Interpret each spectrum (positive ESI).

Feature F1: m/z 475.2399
strong (>30%): 185.1650 [C10H21N2O+] 263.0876 [C9H15N2O7+]
medium (5-30%): 102.0550 [C4H8NO2+] 116.0706 [C5H10NO2+] 129.1023 130.0499 [C5H8NO3+] 148.0605 [C5H10NO4+] 201.1234 [C9H17N2O3+] 213.1600 [C11H21N2O2+] 215.1392 [C10H19N2O3+] 217.0821 [C8H13N2O5+] 225.1236 [C11H17N2O3+] 229.1186 [C10H17N2O4+] 245.0771 [C9H13N2O6+] 247.1292 [C10H19N2O5+] 376.1717 [C15H26N3O8+] 438.2234
weak (<5%): 110.0714 147.0765 [C5H11N2O3+] 147.1129 186.1685 211.1079 [C10H15N2O3+] 228.0504 229.1549 [C11H21N2O3+] 264.0914 328.1870 390.2026 439.2264
C20H35N4O9+; most likely C20H34N4O9 as [M+H]+. No structure assigned. Class: Polypeptides. (p = 0.99). RT 45 s.

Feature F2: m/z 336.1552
strong (>30%): 189.0871 [C7H13N2O4+]
medium (5-30%): 120.0808 132.0656 [C5H10NO3+] 233.1286 [C13H17N2O2+] 261.1237 [C14H17N2O3+] 336.1561 [C16H22N3O5+ (precursor)]
weak (<5%): 177.1023 [C10H13N2O+] 190.0907
C16H22N3O5+; most likely C16H21N3O5 as [M+H]+. No structure assigned. Class: Carboxylic acids and derivatives. (p = 1.00). RT 46 s.
Ranked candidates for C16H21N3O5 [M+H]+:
  NC(Cc1ccccc1)C(=O)NCC(=O)N1CC(O)CC1C(=O)O (in silico) 0.14
  NC(Cc1ccccc1)C(=O)N1CC(O)CC1C(=O)NCC(=O)O (in silico) 0.06
  none of these 0.80

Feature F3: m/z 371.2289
strong (>30%): 147.1129 [C6H15N2O2+] 371.2288 [C17H31N4O5+ (precursor)]
medium (5-30%): 129.1023 130.0864 [C6H12NO2+] 173.0922 [C7H13N2O3+] 197.1286 [C10H17N2O2+]
weak (<5%): 102.0549 [C4H8NO2+] 110.0712 [C5H8N3+] 116.0707 [C5H10NO2+] 130.0499 [C5H8NO3+] 150.0550 [C8H8NO2+] 152.0708 [C8H10NO2+] 167.1542 [C10H19N2+] 178.0500 [C9H8NO3+] 195.0763 [C9H11N2O3+] 196.0602 [C9H10NO4+] 197.0918 [C9H13N2O3+] 208.0965 [C11H14NO3+] 212.1028 [C9H14N3O3+] 224.0552 224.0916 [C11H14NO4+] 225.1233 [C11H17N2O3+] 241.0820 [C10H13N2O5+] 263.1028 272.1601 [C12H22N3O4+] 307.0929 353.1338 354.1298
C17H31N4O5+; most likely C17H30N4O5 as [M+H]+. No structure assigned. (p = 0.98). RT 46 s.

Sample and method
Species: Actinobacteria bacterium OK074
Acquired on: Q Exactive
Method: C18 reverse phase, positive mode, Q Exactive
Medium: R2A
Material: culture supernatant
Strain: Actinobacteria bacterium OK074
Extract: methanol-water (1:1)
Title: Populus trees 153 microbial isolates
Tags: Populus tree, Plant-microbiome
